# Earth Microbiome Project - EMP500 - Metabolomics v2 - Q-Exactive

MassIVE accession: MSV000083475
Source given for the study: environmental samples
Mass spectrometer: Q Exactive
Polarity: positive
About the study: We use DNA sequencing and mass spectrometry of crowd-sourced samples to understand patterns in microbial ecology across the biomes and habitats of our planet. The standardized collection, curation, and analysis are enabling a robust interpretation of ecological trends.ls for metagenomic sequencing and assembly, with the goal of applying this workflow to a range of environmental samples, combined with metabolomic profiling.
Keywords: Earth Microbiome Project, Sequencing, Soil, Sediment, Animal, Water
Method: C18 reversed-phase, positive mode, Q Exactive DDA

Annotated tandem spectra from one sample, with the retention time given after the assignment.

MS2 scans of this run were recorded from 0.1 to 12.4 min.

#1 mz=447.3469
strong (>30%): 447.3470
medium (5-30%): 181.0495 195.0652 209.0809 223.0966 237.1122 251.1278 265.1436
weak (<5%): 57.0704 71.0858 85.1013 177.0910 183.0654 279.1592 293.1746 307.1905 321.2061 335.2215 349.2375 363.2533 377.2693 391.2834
Tentative composition C28H47O4+. RT 7.9 min.
Peak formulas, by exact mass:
57.0704 C4H9+
71.0858 C5H11+
85.1013 C6H13+
177.0910 C11H13O2+
181.0495 C9H9O4+
183.0654 C9H11O4+
195.0652 C10H11O4+
209.0809 C11H13O4+
223.0966 C12H15O4+
237.1122 C13H17O4+
251.1278 C14H19O4+
265.1436 C15H21O4+
279.1592 C16H23O4+
293.1746 C17H25O4+
307.1905 C18H27O4+
321.2061 C19H29O4+
335.2215 C20H31O4+
349.2375 C21H33O4+ (C7H14 lost)
363.2533 C22H35O4+ (C6H12 lost)
377.2693 C23H37O4+ (C5H10 lost)
391.2834 C24H39O4+ (C4H8 lost)
447.3470 C28H47O4+ precursor

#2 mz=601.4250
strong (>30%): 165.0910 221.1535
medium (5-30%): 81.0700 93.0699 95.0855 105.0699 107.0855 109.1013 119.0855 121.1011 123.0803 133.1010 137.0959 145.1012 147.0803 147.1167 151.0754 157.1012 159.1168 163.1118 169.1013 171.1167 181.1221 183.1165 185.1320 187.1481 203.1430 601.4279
The ion is C40H57O4+. RT 8.5 min.
Peak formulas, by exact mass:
81.0700 C6H9+
93.0699 C7H9+
95.0855 C7H11+
105.0699 C8H9+
107.0855 C8H11+
109.1013 C8H13+
119.0855 C9H11+
123.0803 C8H11O+
137.0959 C9H13O+
147.0803 C10H11O+
151.0754 C9H11O2+
157.1012 C12H13+
159.1168 C12H15+
163.1118 C11H15O+
165.0910 C10H13O2+
169.1013 C13H13+
171.1167 C13H15+
181.1221 C11H17O2+
183.1165 C14H15+
185.1320 C14H17+
187.1481 C14H19+
203.1430 C14H19O+
221.1535 C14H21O2+
601.4279 C40H57O4+ precursor

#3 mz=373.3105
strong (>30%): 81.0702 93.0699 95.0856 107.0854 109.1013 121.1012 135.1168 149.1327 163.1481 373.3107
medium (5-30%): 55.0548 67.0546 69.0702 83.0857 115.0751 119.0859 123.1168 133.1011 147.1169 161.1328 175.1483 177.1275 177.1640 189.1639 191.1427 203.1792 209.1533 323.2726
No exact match. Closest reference: Lithocholic acid, CC(CCC(=O)O)C1CCC2C3CCC4CC(O)CCC4(C)C3CCC12C ([M+H-H2O]+ 359.2945), shifted by +14.0157 (+CH2). Ion formula C25H41O2+. Reads as one more CH2 (methylated form or homolog). RT 8.0 min.
Peak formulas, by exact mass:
67.0546 C5H7+
69.0702 C5H9+
81.0702 C6H9+
83.0857 C6H11+
93.0699 C7H9+
95.0856 C7H11+
107.0854 C8H11+
109.1013 C8H13+
115.0751 C6H11O2+
119.0859 C9H11+
123.1168 C9H15+
149.1327 C11H17+
161.1328 C12H17+
163.1481 C12H19+
175.1483 C13H19+
177.1275 C12H17O+
177.1640 C13H21+
189.1639 C14H21+
191.1427 C13H19O+
203.1792 C15H23+
209.1533 C13H21O2+
323.2726 C24H35+ (CH6O2 lost)
373.3107 C25H41O2+ precursor

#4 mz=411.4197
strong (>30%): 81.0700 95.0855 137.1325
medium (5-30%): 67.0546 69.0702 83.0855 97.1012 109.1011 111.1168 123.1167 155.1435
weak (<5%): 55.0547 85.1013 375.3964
C27H55O2+; most likely C27H54O2 as [M+H]+. No structure assigned. RT 9.5 min.
Peak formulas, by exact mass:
55.0547 C4H7+
67.0546 C5H7+
69.0702 C5H9+
81.0700 C6H9+
83.0855 C6H11+
85.1013 C6H13+
95.0855 C7H11+
97.1012 C7H13+
109.1011 C8H13+
111.1168 C8H15+
123.1167 C9H15+
137.1325 C10H17+
155.1435 C10H19O+

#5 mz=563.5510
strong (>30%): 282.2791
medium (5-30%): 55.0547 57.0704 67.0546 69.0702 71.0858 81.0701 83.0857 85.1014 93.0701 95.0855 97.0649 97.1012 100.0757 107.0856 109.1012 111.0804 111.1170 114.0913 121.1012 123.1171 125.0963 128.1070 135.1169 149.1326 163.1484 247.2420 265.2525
The ion is C36H71N2O2+. Class: Fatty Acyls. RT 7.9 min.
Peak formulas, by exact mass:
55.0547 C4H7+
57.0704 C4H9+
67.0546 C5H7+
69.0702 C5H9+
71.0858 C5H11+
81.0701 C6H9+
83.0857 C6H11+
85.1014 C6H13+
93.0701 C7H9+
95.0855 C7H11+
97.0649 C6H9O+
97.1012 C7H13+
100.0757 C5H10NO+
107.0856 C8H11+
109.1012 C8H13+
111.0804 C7H11O+
111.1170 C8H15+
114.0913 C6H12NO+
123.1171 C9H15+
125.0963 C8H13O+
128.1070 C7H14NO+
149.1326 C11H17+
163.1484 C12H19+
247.2420 C18H31+
265.2525 C18H33O+
282.2791 C18H36NO+

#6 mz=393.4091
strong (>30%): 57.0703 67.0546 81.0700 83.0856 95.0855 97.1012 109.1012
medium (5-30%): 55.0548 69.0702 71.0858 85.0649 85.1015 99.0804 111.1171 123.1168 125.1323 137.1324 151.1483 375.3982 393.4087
Tentative composition C27H53O+. RT 9.0 min.
Candidates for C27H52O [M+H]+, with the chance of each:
CCCCCCCCCCCCCCCCCCCCCCCC=CC(C)=O (in silico), p=0.08
C=CCC(=O)CCCCCCCCCCCCCCCCCCCCCCC (in silico), p=0.03
other, p=0.89
Peak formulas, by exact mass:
55.0548 C4H7+
57.0703 C4H9+
67.0546 C5H7+
69.0702 C5H9+
71.0858 C5H11+
81.0700 C6H9+
83.0856 C6H11+
85.0649 C5H9O+
85.1015 C6H13+
95.0855 C7H11+
97.1012 C7H13+
99.0804 C6H11O+
109.1012 C8H13+
111.1171 C8H15+
123.1168 C9H15+
125.1323 C9H17+
137.1324 C10H17+
151.1483 C11H19+
375.3982 C27H51+ (H2O lost)
393.4087 C27H53O+ precursor

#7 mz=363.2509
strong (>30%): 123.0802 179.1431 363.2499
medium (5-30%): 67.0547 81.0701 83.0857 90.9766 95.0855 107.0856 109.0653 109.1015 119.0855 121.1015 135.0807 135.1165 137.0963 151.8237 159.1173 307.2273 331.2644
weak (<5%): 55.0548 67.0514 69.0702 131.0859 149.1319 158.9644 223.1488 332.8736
The ion is C20H36NaO4+. Another ion of the same compound would help confirm this. RT 8.2 min.
Peak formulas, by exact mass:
55.0548 C4H7+
67.0547 C5H7+
69.0702 C5H9+
81.0701 C6H9+
83.0857 C6H11+
95.0855 C7H11+
107.0856 C8H11+
109.0653 C7H9O+
109.1015 C8H13+
119.0855 C9H11+
123.0802 C8H11O+
135.0807 C9H11O+
137.0963 C9H13O+
149.1319 C11H17+
159.1173 C12H15+
179.1431 C12H19O+
307.2273 C19H31O3+ (CH5NaO lost)
363.2499 C20H36NaO4+ precursor

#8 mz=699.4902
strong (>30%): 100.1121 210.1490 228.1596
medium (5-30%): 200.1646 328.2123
[M+NH4]+, C36H63N3O9, CCC(C)C1C(=O)OC(C(C)C)C(=O)N(C)C(C(C)CC)C(=O)OC(C(C)C)C(=O)N(C)C(C(C)CC)C(=O)OC(C(C)C)C(=O)N1C, Enniatin A [level 2] Stereochemistry is not determined. RT 8.0 min.
Peak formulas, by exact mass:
100.1121 C6H14N+
200.1646 C11H22NO2+
210.1490 C12H20NO2+
228.1596 C12H22NO3+
328.2123 C17H30NO5+

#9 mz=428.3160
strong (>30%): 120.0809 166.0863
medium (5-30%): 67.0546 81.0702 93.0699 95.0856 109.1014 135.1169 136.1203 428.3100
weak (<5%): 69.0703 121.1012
C27H42NO3+; most likely C27H41NO3 as [M+H]+. No structure assigned. RT 8.0 min.
Peak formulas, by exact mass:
67.0546 C5H7+
69.0703 C5H9+
81.0702 C6H9+
93.0699 C7H9+
95.0856 C7H11+
109.1014 C8H13+
120.0809 C8H10N+
166.0863 C9H12NO2+

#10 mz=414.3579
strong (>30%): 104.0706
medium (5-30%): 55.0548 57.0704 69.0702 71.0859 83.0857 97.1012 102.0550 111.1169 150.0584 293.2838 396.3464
The ion is C24H48NO4+. RT 8.1 min.
Peak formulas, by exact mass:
55.0548 C4H7+
57.0704 C4H9+
69.0702 C5H9+
71.0859 C5H11+
83.0857 C6H11+
97.1012 C7H13+
102.0550 C4H8NO2+
104.0706 C4H10NO2+
111.1169 C8H15+
293.2838 C20H37O+
396.3464 C24H46NO3+ (H2O lost)

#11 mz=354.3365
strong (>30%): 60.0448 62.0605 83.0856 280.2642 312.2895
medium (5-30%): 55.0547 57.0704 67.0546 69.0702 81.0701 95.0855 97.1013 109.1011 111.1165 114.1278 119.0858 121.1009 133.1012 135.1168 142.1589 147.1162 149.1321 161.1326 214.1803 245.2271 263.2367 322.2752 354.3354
[M+H]+ of NAE 20:1, C22H43NO2 (rule-based lipid annotation). Double-bond position and branching are not determined. RT 8.3 min.
Peak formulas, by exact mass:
55.0547 C4H7+
57.0704 C4H9+
60.0448 C2H6NO+
62.0605 C2H8NO+
67.0546 C5H7+
69.0702 C5H9+
81.0701 C6H9+
83.0856 C6H11+
95.0855 C7H11+
97.1013 C7H13+
109.1011 C8H13+
111.1165 C8H15+
114.1278 C7H16N+
119.0858 C9H11+
142.1589 C9H20N+
149.1321 C11H17+
161.1326 C12H17+
214.1803 C12H24NO2+
280.2642 C18H34NO+ (C4H10O lost)
312.2895 C19H38NO2+ (C3H6 lost)
354.3354 C22H44NO2+ precursor

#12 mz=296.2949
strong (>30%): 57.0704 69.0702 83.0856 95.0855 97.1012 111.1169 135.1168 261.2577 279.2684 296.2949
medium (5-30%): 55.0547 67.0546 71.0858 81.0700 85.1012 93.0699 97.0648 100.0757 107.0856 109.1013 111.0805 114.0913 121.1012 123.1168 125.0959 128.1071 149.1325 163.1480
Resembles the [M+H]+ spectrum of FA 18:1 amide (m/z 282.2791); the precursor differs by +CH2. So [M+H]+ of C19H37NO. Suggests one more CH2 (methylated form or homolog). RT 8.2 min.
Peak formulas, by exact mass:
55.0547 C4H7+
57.0704 C4H9+
67.0546 C5H7+
69.0702 C5H9+
71.0858 C5H11+
81.0700 C6H9+
83.0856 C6H11+
85.1012 C6H13+
93.0699 C7H9+
95.0855 C7H11+
97.0648 C6H9O+
97.1012 C7H13+
100.0757 C5H10NO+
107.0856 C8H11+
109.1013 C8H13+
111.0805 C7H11O+
111.1169 C8H15+
114.0913 C6H12NO+
123.1168 C9H15+
125.0959 C8H13O+
128.1071 C7H14NO+
149.1325 C11H17+
261.2577 C19H33+ (H2O + NH3 lost)
279.2684 C19H35O+ (NH3 lost)
296.2949 C19H38NO+ precursor
